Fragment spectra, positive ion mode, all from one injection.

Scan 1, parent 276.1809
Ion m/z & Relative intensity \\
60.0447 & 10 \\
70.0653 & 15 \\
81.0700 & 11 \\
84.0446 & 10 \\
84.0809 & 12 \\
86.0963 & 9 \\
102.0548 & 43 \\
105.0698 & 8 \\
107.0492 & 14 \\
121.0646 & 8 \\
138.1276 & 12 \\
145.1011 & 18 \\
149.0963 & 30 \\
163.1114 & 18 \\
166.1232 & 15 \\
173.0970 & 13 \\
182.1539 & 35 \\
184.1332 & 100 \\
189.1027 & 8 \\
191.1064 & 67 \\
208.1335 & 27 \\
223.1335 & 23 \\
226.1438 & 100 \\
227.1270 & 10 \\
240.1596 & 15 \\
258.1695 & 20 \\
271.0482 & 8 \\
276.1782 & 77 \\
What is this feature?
Not annotated. Retention 161 s.

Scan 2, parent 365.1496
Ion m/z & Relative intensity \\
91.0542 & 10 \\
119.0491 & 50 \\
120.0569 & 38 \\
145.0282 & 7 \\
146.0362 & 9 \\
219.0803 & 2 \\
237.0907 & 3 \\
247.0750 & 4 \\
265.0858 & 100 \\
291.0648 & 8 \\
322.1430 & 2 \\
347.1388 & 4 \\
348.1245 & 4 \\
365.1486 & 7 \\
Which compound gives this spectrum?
No annotation. Retention 163 s.

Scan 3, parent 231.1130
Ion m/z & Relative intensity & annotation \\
111.0916 & 7 & C6H11N2+ \\
121.0283 & 13 & C7H5O2+ \\
137.1073 & 3 &  \\
148.0755 & 6 & C9H10NO+ (loss of C4H5NO) \\
155.0814 & 100 & C7H11N2O2+ (loss of C6H4) \\
186.0911 & 2 &  \\
188.0939 & 5 &  \\
213.1025 & 3 &  \\
213.1388 & 3 &  \\
214.1225 & 9 &  \\
231.1129 & 79 & C13H15N2O2+ precursor \\
What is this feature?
Likely formula C13H14N2O2 ([M+H]+, ion C13H15N2O2+). Likely class: Organooxygen compounds. Retention 174 s.

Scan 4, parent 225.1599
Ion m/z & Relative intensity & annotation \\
55.0548 & 1 &  \\
69.0703 & 1 &  \\
72.0810 & 3 & C4H10N+ \\
83.0605 & 25 & C4H7N2+ \\
84.0806 & 1 &  \\
86.0965 & 2 &  \\
91.0540 & 2 &  \\
95.0490 & 1 &  \\
95.0857 & 1 &  \\
96.0443 & 2 &  \\
97.0475 & 2 &  \\
109.0759 & 6 & C6H9N2+ \\
137.1070 & 3 & C8H13N2+ (loss of C4H8O2) \\
152.0700 & 4 & C8H10NO2+ (loss of C4H11N) \\
165.1024 & 2 & C9H13N2O+ (loss of C3H8O) \\
165.1384 & 4 & C10H17N2+ (loss of C2H4O2) \\
166.1219 & 1 &  \\
179.0703 & 2 &  \\
179.1263 & 1 &  \\
179.1541 & 7 & C11H19N2+ (loss of CH2O2) \\
189.1108 & 2 &  \\
207.0926 & 2 &  \\
207.1190 & 4 &  \\
207.1492 & 52 & C12H19N2O+ (loss of H2O) \\
207.1841 & 8 &  \\
208.1332 & 2 & C12H18NO2+ (loss of NH3) \\
208.1695 & 3 &  \\
225.1599 & 100 & C12H21N2O2+ precursor \\
Identity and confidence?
Likely formula C12H20N2O2 ([M+H]+, ion C12H21N2O2+). Retention 177 s.

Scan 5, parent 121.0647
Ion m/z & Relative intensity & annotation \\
53.0391 & 1 &  \\
77.0387 & 1 &  \\
79.0543 & 1 &  \\
91.0542 & 26 & C7H7+ (loss of CH2O) \\
93.0698 & 43 & C7H9+ (loss of CO) \\
95.0491 & 15 & C6H7O+ (loss of C2H2) \\
103.0541 & 34 & C8H7+ (loss of H2O) \\
105.0446 & 3 &  \\
121.0647 & 100 & C8H9O+ precursor \\
Best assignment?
Composition C8H9O+; not identified further. Retention 179 s.

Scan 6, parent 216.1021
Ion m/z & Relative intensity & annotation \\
56.0500 & 6 & C3H6N+ \\
100.0757 & 4 & C5H10NO+ \\
105.0335 & 21 & C7H5O+ \\
110.0600 & 2 &  \\
121.0284 & 4 & C7H5O2+ (loss of C6H9N) \\
138.0549 & 10 & C7H8NO2+ (loss of C6H6) \\
143.0855 & 5 & C11H11+ (loss of C2H3NO2) \\
153.0697 & 5 & C12H9+ (loss of CH5NO2) \\
155.0855 & 7 & C12H11+ (loss of CH3NO2) \\
157.0647 & 3 &  \\
159.0803 & 5 & C11H11O+ (loss of C2H3NO) \\
170.0962 & 2 &  \\
171.0804 & 10 & C12H11O+ (loss of CH3NO) \\
181.0644 & 2 &  \\
187.0753 & 11 & C12H11O2+ (loss of CH3N) \\
188.1068 & 10 & C12H14NO+ (loss of CO) \\
198.0911 & 3 &  \\
199.0752 & 85 & C13H11O2+ (loss of NH3) \\
216.1020 & 100 & C13H14NO2+ precursor \\
Annotation?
Composition C13H14NO2+; not identified further. Retention 198 s.

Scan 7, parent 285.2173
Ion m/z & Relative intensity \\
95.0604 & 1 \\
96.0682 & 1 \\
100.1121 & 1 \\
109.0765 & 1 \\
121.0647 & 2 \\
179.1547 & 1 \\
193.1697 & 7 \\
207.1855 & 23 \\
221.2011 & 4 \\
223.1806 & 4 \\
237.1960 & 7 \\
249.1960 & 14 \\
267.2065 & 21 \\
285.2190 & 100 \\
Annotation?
Not annotated. Retention 208 s.

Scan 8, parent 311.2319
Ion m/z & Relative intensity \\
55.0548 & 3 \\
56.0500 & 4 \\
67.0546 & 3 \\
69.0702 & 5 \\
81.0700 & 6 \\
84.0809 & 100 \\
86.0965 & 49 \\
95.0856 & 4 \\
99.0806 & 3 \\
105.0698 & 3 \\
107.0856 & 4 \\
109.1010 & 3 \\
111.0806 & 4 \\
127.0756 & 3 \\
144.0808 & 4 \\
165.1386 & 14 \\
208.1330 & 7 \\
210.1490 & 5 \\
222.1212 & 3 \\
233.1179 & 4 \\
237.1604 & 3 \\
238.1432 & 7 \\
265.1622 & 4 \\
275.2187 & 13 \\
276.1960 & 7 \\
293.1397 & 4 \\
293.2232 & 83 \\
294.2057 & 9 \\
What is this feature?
No annotation. Retention 210 s.

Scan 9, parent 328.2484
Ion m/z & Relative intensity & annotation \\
67.0546 & 8 & C5H7+ \\
70.0291 & 10 & C3H4NO+ \\
71.0858 & 58 & C5H11+ \\
81.0700 & 6 & C6H9+ \\
93.0699 & 7 & C7H9+ \\
97.1012 & 12 & C7H13+ \\
99.0804 & 100 & C6H11O+ \\
100.1121 & 12 & C6H14N+ \\
107.0855 & 8 & C8H11+ \\
109.1012 & 14 & C8H13+ \\
125.0961 & 16 & C8H13O+ \\
133.1012 & 6 & C10H13+ \\
139.1117 & 26 & C9H15O+ \\
142.1227 & 78 & C8H16NO+ \\
154.1227 & 8 & C9H16NO+ \\
155.1067 & 6 & C9H15O2+ \\
156.1383 & 9 & C9H18NO+ \\
172.1331 & 8 & C9H18NO2+ \\
173.1173 & 16 & C9H17O3+ \\
189.1121 & 12 & C9H17O4+ \\
194.1536 & 9 & C12H20NO+ \\
196.1331 & 88 & C11H18NO2+ \\
198.1487 & 10 & C11H20NO2+ \\
212.1645 & 13 & C12H22NO2+ \\
214.1437 & 39 & C11H20NO3+ \\
293.2110 & 12 & C18H29O3+ (loss of H2O + NH3) \\
310.2374 & 10 & C18H32NO3+ (loss of H2O) \\
328.2484 & 18 & C18H34NO4+ precursor \\
Identity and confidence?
Composition C18H34NO4+; not identified further. Retention 243 s.

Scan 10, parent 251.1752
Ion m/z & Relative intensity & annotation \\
86.0965 & 7 & C5H12N+ \\
87.0998 & 4 &  \\
91.0542 & 3 &  \\
92.0575 & 2 &  \\
122.0836 & 3 &  \\
123.0916 & 10 & C7H11N2+ \\
132.1019 & 3 &  \\
133.1055 & 2 &  \\
135.0915 & 5 & C8H11N2+ \\
139.0865 & 3 &  \\
149.1073 & 4 &  \\
163.1232 & 2 &  \\
205.1700 & 15 & C13H21N2+ (loss of CH2O2) \\
233.1649 & 100 & C14H21N2O+ (loss of H2O) \\
251.1763 & 81 & C14H23N2O2+ precursor \\
What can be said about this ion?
Likely formula C14H22N2O2 ([M+H]+, ion C14H23N2O2+). Retention 250 s.

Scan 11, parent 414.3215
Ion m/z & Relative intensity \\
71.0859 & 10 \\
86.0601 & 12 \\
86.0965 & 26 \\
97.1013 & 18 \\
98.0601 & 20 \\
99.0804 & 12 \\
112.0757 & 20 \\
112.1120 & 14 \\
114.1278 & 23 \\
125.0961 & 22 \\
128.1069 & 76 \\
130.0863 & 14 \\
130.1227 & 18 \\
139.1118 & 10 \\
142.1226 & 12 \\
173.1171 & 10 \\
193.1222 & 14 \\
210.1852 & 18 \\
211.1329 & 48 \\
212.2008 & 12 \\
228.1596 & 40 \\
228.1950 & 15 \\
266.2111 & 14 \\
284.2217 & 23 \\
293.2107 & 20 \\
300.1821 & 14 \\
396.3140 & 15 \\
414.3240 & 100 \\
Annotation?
Unknown. Retention 260 s.

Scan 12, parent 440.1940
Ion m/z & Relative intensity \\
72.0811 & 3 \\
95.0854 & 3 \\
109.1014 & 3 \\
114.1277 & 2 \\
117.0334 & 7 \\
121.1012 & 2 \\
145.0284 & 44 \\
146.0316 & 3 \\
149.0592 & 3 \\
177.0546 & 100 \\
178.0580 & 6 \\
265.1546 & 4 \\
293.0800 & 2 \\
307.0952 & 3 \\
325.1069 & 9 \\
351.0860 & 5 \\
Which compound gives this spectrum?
Unknown. Retention 269 s.

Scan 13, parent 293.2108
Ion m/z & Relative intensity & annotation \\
55.0547 & 13 & C4H7+ \\
67.0546 & 20 & C5H7+ \\
69.0703 & 12 & C5H9+ \\
71.0859 & 11 & C5H11+ \\
79.0545 & 12 & C6H7+ \\
81.0701 & 23 & C6H9+ \\
83.0857 & 13 & C6H11+ \\
91.0543 & 11 & C7H7+ \\
93.0700 & 22 & C7H9+ \\
95.0492 & 26 & C6H7O+ \\
95.0856 & 27 & C7H11+ \\
105.0700 & 10 & C8H9+ \\
107.0856 & 16 & C8H11+ \\
109.1012 & 13 & C8H13+ \\
119.0856 & 13 & C9H11+ \\
121.0649 & 13 & C8H9O+ \\
121.1012 & 12 &  \\
131.0855 & 11 & C10H11+ \\
133.1012 & 13 & C10H13+ \\
137.0961 & 17 & C9H13O+ \\
145.1012 & 11 & C11H13+ \\
149.0962 & 14 & C10H13O+ \\
151.1118 & 46 & C10H15O+ \\
159.1169 & 10 & C12H15+ \\
163.1118 & 20 & C11H15O+ \\
177.1272 & 14 & C12H17O+ \\
275.2004 & 41 & C18H27O2+ (loss of H2O) \\
293.2113 & 100 & C18H29O3+ precursor \\
What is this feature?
Composition C18H29O3+; not identified further. Retention 276 s.

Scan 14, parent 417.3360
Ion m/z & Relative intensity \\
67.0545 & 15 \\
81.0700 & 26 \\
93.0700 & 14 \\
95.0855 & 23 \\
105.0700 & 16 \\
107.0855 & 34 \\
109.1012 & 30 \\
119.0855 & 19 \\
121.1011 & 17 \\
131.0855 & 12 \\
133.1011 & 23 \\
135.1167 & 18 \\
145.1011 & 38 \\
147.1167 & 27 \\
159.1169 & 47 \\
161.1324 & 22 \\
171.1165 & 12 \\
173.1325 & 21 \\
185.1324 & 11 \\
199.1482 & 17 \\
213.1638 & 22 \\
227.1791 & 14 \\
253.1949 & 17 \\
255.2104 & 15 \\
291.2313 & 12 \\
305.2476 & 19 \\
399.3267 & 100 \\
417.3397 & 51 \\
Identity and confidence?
Not annotated. Retention 278 s.

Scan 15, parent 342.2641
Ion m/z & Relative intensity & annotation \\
67.0548 & 7 & C5H7+ \\
71.0859 & 10 & C5H11+ \\
81.0699 & 8 & C6H9+ \\
83.0857 & 6 & C6H11+ \\
86.0966 & 6 & C5H12N+ \\
93.0699 & 6 & C7H9+ \\
95.0856 & 9 & C7H11+ \\
97.1013 & 6 & C7H13+ \\
99.0806 & 12 & C6H11O+ \\
100.1121 & 100 & C6H14N+ \\
107.0855 & 6 & C8H11+ \\
109.1010 & 7 & C8H13+ \\
116.1070 & 17 & C6H14NO+ \\
121.1014 & 6 &  \\
125.0960 & 9 & C8H13O+ \\
142.1227 & 16 & C8H16NO+ \\
154.1227 & 7 & C9H16NO+ \\
156.1748 & 39 & C10H22N+ \\
184.1328 & 9 & C10H18NO2+ \\
186.1494 & 6 & C10H20NO2+ \\
193.1223 & 8 &  \\
196.1332 & 11 & C11H18NO2+ \\
200.1645 & 69 & C11H22NO2+ \\
228.1599 & 8 & C12H22NO3+ \\
282.2063 & 9 & C16H28NO3+ (loss of C3H8O) \\
282.2427 & 6 & C17H32NO2+ (loss of C2H4O2) \\
283.0964 & 14 &  \\
324.2185 & 17 &  \\
Which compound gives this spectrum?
Composition C19H36NO4+; not identified further. Retention 284 s.

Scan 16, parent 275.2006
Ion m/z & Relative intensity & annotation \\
55.0548 & 6 & C4H7+ \\
67.0545 & 7 & C5H7+ \\
69.0702 & 7 & C5H9+ \\
79.0544 & 8 & C6H7+ \\
81.0700 & 12 & C6H9+ \\
83.0857 & 5 & C6H11+ \\
91.0542 & 11 & C7H7+ \\
93.0699 & 11 & C7H9+ \\
95.0855 & 12 & C7H11+ \\
105.0699 & 19 & C8H9+ \\
107.0856 & 10 & C8H11+ \\
109.1012 & 6 & C8H13+ \\
117.0699 & 7 & C9H9+ \\
119.0855 & 19 & C9H11+ \\
121.1012 & 7 &  \\
131.0856 & 11 & C10H11+ \\
133.1012 & 21 & C10H13+ \\
145.1011 & 12 & C11H13+ \\
147.1169 & 21 & C11H15+ \\
149.0961 & 6 & C10H13O+ \\
159.1168 & 12 & C12H15+ \\
161.1324 & 7 & C12H17+ \\
163.1118 & 8 & C11H15O+ \\
173.1325 & 7 & C13H17+ \\
177.1273 & 8 & C12H17O+ (loss of C6H10O) \\
239.1801 & 6 & C18H23+ (loss of 2 H2O) \\
257.1898 & 13 & C18H25O+ (loss of H2O) \\
275.2005 & 100 & C18H27O2+ precursor \\
Identity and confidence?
Composition C18H27O2+; not identified further. Likely class: Fatty Acyls. Retention 293 s.

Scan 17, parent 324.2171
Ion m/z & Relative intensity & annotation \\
55.0547 & 8 & C4H7+ \\
67.0546 & 8 & C5H7+ \\
71.0858 & 20 & C5H11+ \\
79.0544 & 10 & C6H7+ \\
81.0701 & 6 & C6H9+ \\
83.0856 & 5 & C6H11+ \\
93.0699 & 5 & C7H9+ \\
96.0444 & 5 & C5H6NO+ \\
97.1012 & 18 & C7H13+ \\
99.0804 & 12 & C6H11O+ \\
107.0855 & 16 & C8H11+ \\
109.1011 & 5 & C8H13+ \\
125.0961 & 20 & C8H13O+ \\
135.0805 & 7 & C9H11O+ \\
152.1071 & 6 & C9H14NO+ \\
153.0911 & 4 & C9H13O2+ \\
154.1226 & 94 & C9H16NO+ \\
180.1019 & 63 & C10H14NO2+ \\
189.1121 & 9 & C9H17O4+ \\
190.1225 & 5 & C12H16NO+ \\
192.1383 & 5 & C12H18NO+ \\
208.1332 & 87 & C12H18NO2+ \\
226.1439 & 12 & C12H20NO3+ (loss of C6H10O) \\
278.2109 & 10 & C17H28NO2+ (loss of CH2O2) \\
288.1953 & 7 & C18H26NO2+ (loss of 2 H2O) \\
306.2060 & 100 & C18H28NO3+ (loss of H2O) \\
306.2625 & 5 &  \\
324.2169 & 22 & C18H30NO4+ precursor \\
What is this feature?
Likely formula C18H29NO4 ([M+H]+, ion C18H30NO4+). Retention 296 s.

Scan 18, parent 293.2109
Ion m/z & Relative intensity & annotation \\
55.0547 & 13 & C4H7+ \\
67.0546 & 19 & C5H7+ \\
69.0702 & 12 & C5H9+ \\
71.0858 & 21 & C5H11+ \\
79.0544 & 14 & C6H7+ \\
81.0701 & 25 & C6H9+ \\
83.0857 & 11 & C6H11+ \\
91.0542 & 12 & C7H7+ \\
93.0699 & 28 & C7H9+ \\
95.0492 & 34 & C6H7O+ \\
95.0855 & 40 & C7H11+ \\
99.0804 & 15 & C6H11O+ \\
105.0699 & 12 & C8H9+ \\
107.0855 & 20 & C8H11+ \\
109.1012 & 18 & C8H13+ \\
119.0855 & 17 & C9H11+ \\
121.1012 & 15 &  \\
131.0856 & 10 & C10H11+ \\
133.1011 & 14 & C10H13+ \\
137.0961 & 18 & C9H13O+ \\
145.1012 & 14 & C11H13+ \\
149.0961 & 28 & C10H13O+ \\
151.1118 & 73 & C10H15O+ \\
159.1169 & 12 & C12H15+ \\
163.1117 & 21 & C11H15O+ \\
177.1274 & 19 & C12H17O+ \\
275.2004 & 58 & C18H27O2+ (loss of H2O) \\
293.2107 & 100 & C18H29O3+ precursor \\
What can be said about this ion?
Composition C18H29O3+; not identified further. Retention 299 s.

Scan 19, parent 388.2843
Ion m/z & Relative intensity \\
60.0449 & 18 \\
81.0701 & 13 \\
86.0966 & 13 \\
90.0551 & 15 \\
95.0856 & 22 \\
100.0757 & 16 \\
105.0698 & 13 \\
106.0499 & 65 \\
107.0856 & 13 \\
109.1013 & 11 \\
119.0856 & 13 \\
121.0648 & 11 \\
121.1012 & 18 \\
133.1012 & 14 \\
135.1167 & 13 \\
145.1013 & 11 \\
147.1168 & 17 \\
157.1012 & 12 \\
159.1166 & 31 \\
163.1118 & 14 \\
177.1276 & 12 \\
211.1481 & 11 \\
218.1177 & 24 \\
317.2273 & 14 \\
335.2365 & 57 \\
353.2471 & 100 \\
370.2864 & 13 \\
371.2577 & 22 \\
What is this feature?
Not annotated. Retention 299 s.

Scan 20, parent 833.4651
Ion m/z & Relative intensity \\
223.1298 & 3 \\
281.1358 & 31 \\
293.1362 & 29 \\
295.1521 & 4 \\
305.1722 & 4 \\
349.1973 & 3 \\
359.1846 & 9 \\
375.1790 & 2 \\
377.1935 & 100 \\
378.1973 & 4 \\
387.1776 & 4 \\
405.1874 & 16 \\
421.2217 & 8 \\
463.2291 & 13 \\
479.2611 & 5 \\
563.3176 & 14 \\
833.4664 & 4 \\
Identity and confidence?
No confident match or formula. Retention 310 s.

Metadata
Source given for the study: environmental samples
Mass spectrometer: Q Exactive
Preparation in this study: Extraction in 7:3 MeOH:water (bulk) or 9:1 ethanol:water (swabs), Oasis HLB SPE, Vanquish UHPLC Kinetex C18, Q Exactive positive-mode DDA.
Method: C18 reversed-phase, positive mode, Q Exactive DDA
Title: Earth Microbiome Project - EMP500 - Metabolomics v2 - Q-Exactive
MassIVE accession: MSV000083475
